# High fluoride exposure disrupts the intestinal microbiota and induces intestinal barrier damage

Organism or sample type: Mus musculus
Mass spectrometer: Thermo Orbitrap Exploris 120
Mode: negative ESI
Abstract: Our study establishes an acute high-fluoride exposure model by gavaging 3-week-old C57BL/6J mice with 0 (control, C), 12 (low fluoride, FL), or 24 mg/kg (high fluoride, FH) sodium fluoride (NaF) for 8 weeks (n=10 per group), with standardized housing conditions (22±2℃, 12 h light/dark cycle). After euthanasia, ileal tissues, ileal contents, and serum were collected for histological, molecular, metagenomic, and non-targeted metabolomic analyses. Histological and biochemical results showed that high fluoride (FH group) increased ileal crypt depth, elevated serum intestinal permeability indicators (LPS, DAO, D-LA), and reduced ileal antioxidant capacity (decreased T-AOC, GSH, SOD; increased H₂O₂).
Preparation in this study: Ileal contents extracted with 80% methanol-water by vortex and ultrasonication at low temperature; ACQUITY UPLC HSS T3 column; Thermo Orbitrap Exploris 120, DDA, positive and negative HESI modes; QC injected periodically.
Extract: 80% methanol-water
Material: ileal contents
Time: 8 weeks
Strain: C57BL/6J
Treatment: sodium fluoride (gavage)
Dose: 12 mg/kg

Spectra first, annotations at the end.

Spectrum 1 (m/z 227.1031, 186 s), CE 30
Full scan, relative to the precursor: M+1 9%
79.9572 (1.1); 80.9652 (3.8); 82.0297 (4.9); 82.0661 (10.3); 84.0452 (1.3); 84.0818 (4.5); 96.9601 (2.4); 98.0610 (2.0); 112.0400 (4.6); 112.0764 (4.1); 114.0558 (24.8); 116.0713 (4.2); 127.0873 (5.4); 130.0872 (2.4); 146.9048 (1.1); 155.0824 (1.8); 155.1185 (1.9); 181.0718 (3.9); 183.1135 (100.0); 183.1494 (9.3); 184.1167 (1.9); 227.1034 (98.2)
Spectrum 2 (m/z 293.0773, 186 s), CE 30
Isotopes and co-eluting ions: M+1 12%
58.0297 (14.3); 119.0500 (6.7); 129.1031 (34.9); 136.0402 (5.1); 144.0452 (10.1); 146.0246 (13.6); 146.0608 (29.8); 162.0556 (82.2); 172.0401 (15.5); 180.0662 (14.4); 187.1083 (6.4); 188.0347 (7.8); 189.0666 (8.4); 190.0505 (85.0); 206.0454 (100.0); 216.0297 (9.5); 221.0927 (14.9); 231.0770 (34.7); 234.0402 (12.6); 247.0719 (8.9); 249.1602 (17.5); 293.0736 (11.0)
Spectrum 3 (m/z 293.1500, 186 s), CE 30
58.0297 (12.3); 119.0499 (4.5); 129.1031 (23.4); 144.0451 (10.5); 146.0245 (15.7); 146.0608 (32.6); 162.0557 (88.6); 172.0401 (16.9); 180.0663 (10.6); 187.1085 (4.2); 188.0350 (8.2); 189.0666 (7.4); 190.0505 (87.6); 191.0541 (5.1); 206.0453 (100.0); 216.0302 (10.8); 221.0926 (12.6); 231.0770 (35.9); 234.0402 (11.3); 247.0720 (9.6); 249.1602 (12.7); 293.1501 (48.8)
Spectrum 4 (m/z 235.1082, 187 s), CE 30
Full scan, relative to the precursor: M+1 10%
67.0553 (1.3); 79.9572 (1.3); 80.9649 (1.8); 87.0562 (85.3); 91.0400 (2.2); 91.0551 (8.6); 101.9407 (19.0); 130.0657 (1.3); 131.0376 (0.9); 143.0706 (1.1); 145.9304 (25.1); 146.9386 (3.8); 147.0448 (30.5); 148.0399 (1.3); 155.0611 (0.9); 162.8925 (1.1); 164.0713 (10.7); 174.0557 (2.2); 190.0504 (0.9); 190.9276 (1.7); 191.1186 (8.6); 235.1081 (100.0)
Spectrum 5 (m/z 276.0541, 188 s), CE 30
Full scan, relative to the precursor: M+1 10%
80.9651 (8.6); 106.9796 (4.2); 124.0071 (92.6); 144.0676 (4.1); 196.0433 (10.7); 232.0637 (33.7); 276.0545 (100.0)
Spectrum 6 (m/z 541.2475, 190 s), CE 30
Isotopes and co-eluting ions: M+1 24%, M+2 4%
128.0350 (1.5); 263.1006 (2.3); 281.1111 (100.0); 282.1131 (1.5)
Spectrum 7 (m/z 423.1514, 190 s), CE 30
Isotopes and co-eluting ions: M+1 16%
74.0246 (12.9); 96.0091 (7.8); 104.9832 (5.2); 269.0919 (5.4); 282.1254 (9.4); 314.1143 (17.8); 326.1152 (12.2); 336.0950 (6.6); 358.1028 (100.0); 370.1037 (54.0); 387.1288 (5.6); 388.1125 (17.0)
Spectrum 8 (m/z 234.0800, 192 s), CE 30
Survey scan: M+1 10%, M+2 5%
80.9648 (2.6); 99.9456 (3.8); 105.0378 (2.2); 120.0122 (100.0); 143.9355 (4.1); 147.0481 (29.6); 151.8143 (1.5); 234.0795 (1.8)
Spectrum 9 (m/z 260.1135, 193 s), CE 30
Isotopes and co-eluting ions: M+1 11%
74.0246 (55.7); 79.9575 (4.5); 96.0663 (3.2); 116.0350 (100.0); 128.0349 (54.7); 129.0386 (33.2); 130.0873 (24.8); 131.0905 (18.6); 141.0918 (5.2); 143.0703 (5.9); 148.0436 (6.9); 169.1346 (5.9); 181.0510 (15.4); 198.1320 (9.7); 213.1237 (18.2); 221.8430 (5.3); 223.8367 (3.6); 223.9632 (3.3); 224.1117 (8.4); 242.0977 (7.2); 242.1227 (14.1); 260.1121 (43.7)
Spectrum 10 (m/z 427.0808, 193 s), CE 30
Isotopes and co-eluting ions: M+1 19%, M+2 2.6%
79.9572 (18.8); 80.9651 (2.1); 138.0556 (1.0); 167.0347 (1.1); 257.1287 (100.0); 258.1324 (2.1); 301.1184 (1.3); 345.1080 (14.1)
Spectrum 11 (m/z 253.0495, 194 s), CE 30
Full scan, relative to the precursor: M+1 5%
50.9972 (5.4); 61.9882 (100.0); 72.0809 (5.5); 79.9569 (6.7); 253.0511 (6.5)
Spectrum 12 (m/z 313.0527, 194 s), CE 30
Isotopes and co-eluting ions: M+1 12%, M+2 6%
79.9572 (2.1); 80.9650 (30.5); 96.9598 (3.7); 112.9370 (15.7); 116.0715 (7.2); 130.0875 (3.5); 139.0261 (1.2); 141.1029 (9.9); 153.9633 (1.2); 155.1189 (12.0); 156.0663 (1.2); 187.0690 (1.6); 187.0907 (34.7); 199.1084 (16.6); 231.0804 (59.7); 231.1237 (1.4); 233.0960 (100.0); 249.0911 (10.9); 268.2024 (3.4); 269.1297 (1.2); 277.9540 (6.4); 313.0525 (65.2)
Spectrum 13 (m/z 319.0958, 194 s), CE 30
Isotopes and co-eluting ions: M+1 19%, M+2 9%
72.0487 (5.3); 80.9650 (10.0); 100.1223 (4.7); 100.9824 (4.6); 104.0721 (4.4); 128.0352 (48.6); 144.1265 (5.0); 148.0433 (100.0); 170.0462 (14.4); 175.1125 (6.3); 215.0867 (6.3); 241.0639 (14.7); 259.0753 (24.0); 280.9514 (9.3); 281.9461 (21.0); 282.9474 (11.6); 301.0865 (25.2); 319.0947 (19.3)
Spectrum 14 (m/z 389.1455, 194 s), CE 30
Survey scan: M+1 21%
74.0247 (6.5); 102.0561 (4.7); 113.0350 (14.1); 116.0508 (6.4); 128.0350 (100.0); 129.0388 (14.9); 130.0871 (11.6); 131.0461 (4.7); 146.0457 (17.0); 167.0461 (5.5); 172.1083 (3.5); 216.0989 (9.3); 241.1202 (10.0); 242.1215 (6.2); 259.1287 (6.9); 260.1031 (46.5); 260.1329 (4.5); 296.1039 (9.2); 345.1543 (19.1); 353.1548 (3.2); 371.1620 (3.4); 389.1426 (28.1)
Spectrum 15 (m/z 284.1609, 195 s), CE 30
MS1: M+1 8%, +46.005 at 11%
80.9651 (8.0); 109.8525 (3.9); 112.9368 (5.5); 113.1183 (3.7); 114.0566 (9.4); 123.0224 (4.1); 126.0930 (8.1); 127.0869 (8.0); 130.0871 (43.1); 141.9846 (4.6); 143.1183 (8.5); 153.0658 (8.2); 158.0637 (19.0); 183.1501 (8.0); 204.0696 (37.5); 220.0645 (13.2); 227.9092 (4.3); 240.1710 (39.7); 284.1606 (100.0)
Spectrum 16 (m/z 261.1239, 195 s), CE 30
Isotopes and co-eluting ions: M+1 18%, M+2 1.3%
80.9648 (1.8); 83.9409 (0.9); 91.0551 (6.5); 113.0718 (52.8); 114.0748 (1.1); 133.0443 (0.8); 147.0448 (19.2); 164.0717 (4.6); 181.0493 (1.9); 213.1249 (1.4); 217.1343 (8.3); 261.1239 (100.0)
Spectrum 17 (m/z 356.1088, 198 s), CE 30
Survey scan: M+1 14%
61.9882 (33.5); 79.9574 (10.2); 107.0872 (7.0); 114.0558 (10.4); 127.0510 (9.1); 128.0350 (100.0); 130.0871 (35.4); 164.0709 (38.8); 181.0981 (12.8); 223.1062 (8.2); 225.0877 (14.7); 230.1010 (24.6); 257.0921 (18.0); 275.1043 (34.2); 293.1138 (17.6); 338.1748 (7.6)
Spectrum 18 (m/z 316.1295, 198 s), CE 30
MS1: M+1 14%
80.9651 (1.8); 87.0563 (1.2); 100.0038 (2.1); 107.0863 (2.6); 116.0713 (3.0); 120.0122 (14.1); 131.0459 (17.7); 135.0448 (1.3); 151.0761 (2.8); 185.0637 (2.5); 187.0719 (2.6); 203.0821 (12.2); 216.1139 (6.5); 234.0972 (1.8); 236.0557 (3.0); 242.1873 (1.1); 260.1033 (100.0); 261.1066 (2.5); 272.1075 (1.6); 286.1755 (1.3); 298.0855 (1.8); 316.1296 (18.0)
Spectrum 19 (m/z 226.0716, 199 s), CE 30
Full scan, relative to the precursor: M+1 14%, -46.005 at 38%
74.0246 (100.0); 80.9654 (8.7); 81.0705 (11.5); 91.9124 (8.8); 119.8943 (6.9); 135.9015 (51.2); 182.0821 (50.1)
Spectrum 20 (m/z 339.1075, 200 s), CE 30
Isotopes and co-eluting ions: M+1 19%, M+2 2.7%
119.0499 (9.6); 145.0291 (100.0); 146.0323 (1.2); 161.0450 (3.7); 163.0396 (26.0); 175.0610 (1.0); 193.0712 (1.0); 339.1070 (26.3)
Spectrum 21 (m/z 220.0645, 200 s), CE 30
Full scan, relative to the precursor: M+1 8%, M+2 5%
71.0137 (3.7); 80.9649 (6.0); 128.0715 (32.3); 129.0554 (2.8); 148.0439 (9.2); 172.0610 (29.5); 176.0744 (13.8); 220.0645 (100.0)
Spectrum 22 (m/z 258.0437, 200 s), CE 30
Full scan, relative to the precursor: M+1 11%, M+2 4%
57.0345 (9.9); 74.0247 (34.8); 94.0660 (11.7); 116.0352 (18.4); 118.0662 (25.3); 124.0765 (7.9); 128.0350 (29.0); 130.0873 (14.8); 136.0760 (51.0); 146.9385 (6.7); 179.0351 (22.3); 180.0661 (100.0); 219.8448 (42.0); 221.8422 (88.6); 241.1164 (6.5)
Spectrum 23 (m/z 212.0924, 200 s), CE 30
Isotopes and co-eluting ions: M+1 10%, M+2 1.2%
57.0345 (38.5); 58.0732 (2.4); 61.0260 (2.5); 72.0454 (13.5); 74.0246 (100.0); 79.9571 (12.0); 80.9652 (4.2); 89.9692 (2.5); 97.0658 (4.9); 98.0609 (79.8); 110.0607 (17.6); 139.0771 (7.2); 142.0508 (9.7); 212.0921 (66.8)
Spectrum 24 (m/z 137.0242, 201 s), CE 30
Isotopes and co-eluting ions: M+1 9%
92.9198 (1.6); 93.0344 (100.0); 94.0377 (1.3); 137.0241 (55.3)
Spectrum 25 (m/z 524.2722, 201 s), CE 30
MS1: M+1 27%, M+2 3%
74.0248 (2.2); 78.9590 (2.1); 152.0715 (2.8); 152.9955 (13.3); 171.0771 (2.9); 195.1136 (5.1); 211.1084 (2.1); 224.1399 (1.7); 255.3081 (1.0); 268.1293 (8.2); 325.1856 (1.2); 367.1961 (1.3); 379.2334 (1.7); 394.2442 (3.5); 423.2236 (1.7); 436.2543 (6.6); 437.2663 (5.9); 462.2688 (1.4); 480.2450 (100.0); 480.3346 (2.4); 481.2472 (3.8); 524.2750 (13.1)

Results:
1 (227.1031): The ion is C10H15N2O4-. Likely class: Carboxylic acids and derivatives. Possibly formed in the source.
Annotated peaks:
227.1034 precursor
183.1135 C9H15N2O2-
127.0873 C6H11N2O-
116.0713 C5H10NO2-
114.0558 C5H8NO2-
112.0764 C6H10NO-
112.0400 C5H6NO2-
84.0818 C5H10N-
82.0661 C5H8N-
82.0297 C4H4NO-
2 (293.0773): The ion is C13H13N2O6-. (p = 0.98).
Annotated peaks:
247.0719 C12H11N2O4-
234.0402 C11H8NO5-
231.0770 C12H11N2O3-
221.0927 C11H13N2O3-
216.0297 C11H6NO4-
206.0454 C10H8NO4-
190.0505 C10H8NO3-
189.0666 C10H9N2O2-
188.0347 C10H6NO3-
180.0662 C9H10NO3-
172.0401 C10H6NO2-
162.0556 C9H8NO2-
146.0608 C9H8NO-
144.0452 C9H6NO-
136.0402 C7H6NO2-
119.0500 C8H7O-
58.0297 C2H4NO-
3 (293.1500): Likely formula C15H22N2O4 ([M-H]-, ion C15H21N2O4-). Likely class: Carboxylic acids and derivatives. (p = 0.99).
Possible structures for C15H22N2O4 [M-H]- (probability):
2-(6-aminohexanoylamino)-3-(4-hydroxyphenyl)propanoic acid, NCCCCCC(=O)NC(Cc1ccc(O)cc1)C(=O)O 0.07
H-Leu-Tyr-OH, CC(C)CC(N)C(=O)NC(Cc1ccc(O)cc1)C(=O)O 0.06
something else 0.87
Annotated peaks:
293.1501 precursor
249.1602 C14H21N2O2-
231.0770 C12H11N2O3-
221.0926 C11H13N2O3-
206.0453 C10H8NO4-
190.0505 C10H8NO3-
189.0666 C10H9N2O2-
187.1085 C8H15N2O3-
180.0663 C9H10NO3-
162.0557 C9H8NO2-
146.0608 C9H8NO-
144.0451 C9H6NO-
129.1031 C6H13N2O-
119.0499 C8H7O-
58.0297 C2H4NO-
4 (235.1082): [M-H]- of C12H16N2O3. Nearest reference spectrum Ala-phe, CC(N)C(=O)NC(Cc1ccccc1)C(=O)O; the fit is partial, so an isomer is as likely. Compound class: Organic acids and derivatives / Carboxylic acids and derivatives.
Annotated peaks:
235.1081 precursor
191.1186 C11H15N2O-
164.0713 C9H10NO2-
147.0448 C9H7O2-
91.0551 C7H7-
87.0562 C3H7N2O-
5 (276.0541): Likely formula C10H15NO6S ([M-H]-, ion C10H14NO6S-). Likely class: Fatty Acyls. (p = 0.97).
Annotated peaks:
276.0545 precursor
232.0637 C9H14NO4S-
196.0433 C9H10NO2S-
124.0071 C2H6NO3S-
106.9796 C2H3O3S-
80.9651 HO3S-
6 (541.2475): The ion is C22H38N4NaO10-. Another ion of the same compound would help confirm this.
Annotated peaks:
281.1111 C11H18N2NaO5-
7 (423.1514): Likely formula C18H24N4O8 ([M-H]-, ion C18H23N4O8-). Likely class: Polypeptides. (p = 0.95).
Annotated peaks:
370.1037 C18H16N3O6-
358.1028 C17H16N3O6-
314.1143 C16H16N3O4-
269.0919 C15H13N2O3-
104.9832 C2HO5-
96.0091 C4H2NO2-
74.0246 C2H4NO2-
8 (234.0800): Likely formula C9H17NO4S ([M-H]-, ion C9H16NO4S-). Likely class: Carboxylic acids and derivatives.
Annotated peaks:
234.0795 precursor
147.0481 C6H11O2S-
120.0122 C3H6NO2S-
9 (260.1135): Likely formula C11H19NO6 ([M-H]-, ion C11H18NO6-). Likely class: Carboxylic acids and derivatives.
Possible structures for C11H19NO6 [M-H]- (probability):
O=C(O)CCCCCC(O)CC(=O)NCC(=O)O (in silico) 0.15
something else 0.85
Annotated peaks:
260.1121 precursor
181.0510 C9H9O4-
143.0703 C7H11O3-
141.0918 C8H13O2-
130.0873 C6H12NO2-
128.0349 C5H6NO3-
116.0350 C4H6NO3-
74.0246 C2H4NO2-
10 (427.0808): Precursor ion composition C17H19N2O9S-; no structure assigned.
Annotated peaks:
345.1080 C17H17N2O6-
257.1287 C15H17N2O2-
11 (253.0495): The ion is C7H13N2O6S-.
Annotated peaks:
253.0511 precursor
72.0809 C4H10N-
12 (313.0527): The ion is C9H17N2O6S2-. Likely class: Carboxylic acids and derivatives.
Annotated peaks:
313.0525 precursor
249.0911 C9H17N2O4S-
233.0960 C9H17N2O3S-
231.0804 C9H15N2O3S-
199.1084 C9H15N2O3-
187.0907 C8H15N2OS-
155.1189 C8H15N2O-
141.1029 C7H13N2O-
116.0715 C5H10NO2-
112.9370 HO3S2-
80.9650 HO3S-
13 (319.0958): The ion is C12H19N2O6S-. Likely class: Carboxylic acids and derivatives.
Annotated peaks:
319.0947 precursor
301.0865 C12H17N2O5S-
259.0753 C10H15N2O4S-
241.0639 C10H13N2O3S-
175.1125 C12H15O-
170.0462 C7H8NO4-
148.0433 C5H10NO2S-
128.0352 C5H6NO3-
104.0721 C4H10NO2-
80.9650 HO3S-
14 (389.1455): The ion is C18H21N4O6-. (p = 1.00).
Annotated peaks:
389.1426 precursor
296.1039 C16H14N3O3-
260.1031 C13H14N3O3-
216.0989 C8H14N3O4-
167.0461 C7H7N2O3-
146.0457 C5H8NO4-
130.0871 C6H12NO2-
128.0350 C5H6NO3-
116.0508 C8H6N-
113.0350 C4H5N2O2-
102.0561 C4H8NO2-
74.0247 C2H4NO2-
15 (284.1609): Likely formula C13H23N3O4 ([M-H]-, ion C13H22N3O4-). (p = 0.96).
Possible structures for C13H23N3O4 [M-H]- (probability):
Pro-Gly-Ile, CCC(C)C(NC(=O)CNC(=O)C1CCCN1)C(=O)O 0.18
something else 0.82
Annotated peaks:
284.1606 precursor
240.1710 C12H22N3O2-
183.1501 C10H19N2O-
153.0658 C7H9N2O2-
143.1183 C7H15N2O-
130.0871 C6H12NO2-
127.0869 C6H11N2O-
126.0930 C7H12NO-
114.0566 C5H8NO2-
16 (261.1239): The ion is C14H17N2O3-. Likely class: Carboxylic acids and derivatives. (p = 1.00).
Annotated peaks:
261.1239 precursor
217.1343 C13H17N2O-
164.0717 C9H10NO2-
147.0448 C9H7O2-
113.0718 C5H9N2O-
91.0551 C7H7-
17 (356.1088): Precursor ion composition C14H18N3O8-; no structure assigned.
Annotated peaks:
225.0877 C10H13N2O4-
181.0981 C9H13N2O2-
164.0709 C9H10NO2-
130.0871 C6H12NO2-
128.0350 C5H6NO3-
127.0510 C5H7N2O2-
114.0558 C5H8NO2-
107.0872 C8H11-
18 (316.1295): Formula only (level 4): C16H19N3O4, [M-H]-.
Annotated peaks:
316.1296 precursor
260.1033 C13H14N3O3-
216.1139 C12H14N3O-
203.0821 C11H11N2O2-
131.0459 C4H7N2O3-
19 (226.0716): The ion is C10H12NO5-. Likely class: Carboxylic acids and derivatives. (p = 0.99).
Annotated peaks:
182.0821 C9H12NO3-
81.0705 C6H9-
74.0246 C2H4NO2-
20 (339.1075): Likely formula C16H20O8 ([M-H]-, ion C16H19O8-). Likely class: Cinnamic acids and derivatives. (p = 0.99).
Possible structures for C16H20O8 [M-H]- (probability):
COC1C(O)C(O)C(O)C(O)C1OC(=O)C=Cc1ccc(O)cc1 0.13
something else 0.87
Annotated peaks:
339.1070 precursor
163.0396 C9H7O3-
145.0291 C9H5O2-
119.0499 C8H7O-
21 (220.0645): The ion is C8H14NO4S-. Likely class: Carboxylic acids and derivatives.
Annotated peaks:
220.0645 precursor
176.0744 C7H14NO2S-
172.0610 C7H10NO4-
148.0439 C5H10NO2S-
129.0554 C6H9O3-
128.0715 C6H10NO2-
80.9649 HO3S-
71.0137 C3H3O2-
22 (258.0437): Likely formula C10H13NO5S ([M-H]-, ion C10H12NO5S-).
Annotated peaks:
180.0661 C9H10NO3-
179.0351 C9H7O4-
136.0760 C8H10NO-
128.0350 C5H6NO3-
124.0765 C7H10NO-
118.0662 C8H8N-
116.0352 C4H6NO3-
94.0660 C6H8N-
74.0247 C2H4NO2-
57.0345 C3H5O-
23 (212.0924): The ion is C10H14NO4-. Likely class: Carboxylic acids and derivatives. Possibly formed in the source.
Annotated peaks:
212.0921 precursor
142.0508 C6H8NO3-
139.0771 C8H11O2-
110.0607 C6H8NO-
98.0609 C5H8NO-
97.0658 C6H9O-
74.0246 C2H4NO2-
72.0454 C3H6NO-
57.0345 C3H5O-
24 (137.0242): Likely formula C7H6O3 ([M-H]-, ion C7H5O3-).
Possible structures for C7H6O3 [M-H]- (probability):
Salicylic acid, O=C(O)c1ccccc1O 0.36
4-Hydroxybenzoic acid, O=C(O)c1ccc(O)cc1 0.20
3-hydroxybenzoic acid, O=C(O)c1cccc(O)c1 0.05
something else 0.39
Annotated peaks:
137.0241 precursor
93.0344 C6H5O-
25 (524.2722): Likely formula C24H39N5O8 ([M-H]-, ion C24H38N5O8-). (p = 0.96).
Annotated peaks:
524.2750 precursor
480.2450 C22H34N5O7-
436.2543 C21H34N5O5-
268.1293 C12H18N3O4-
195.1136 C10H15N2O2-
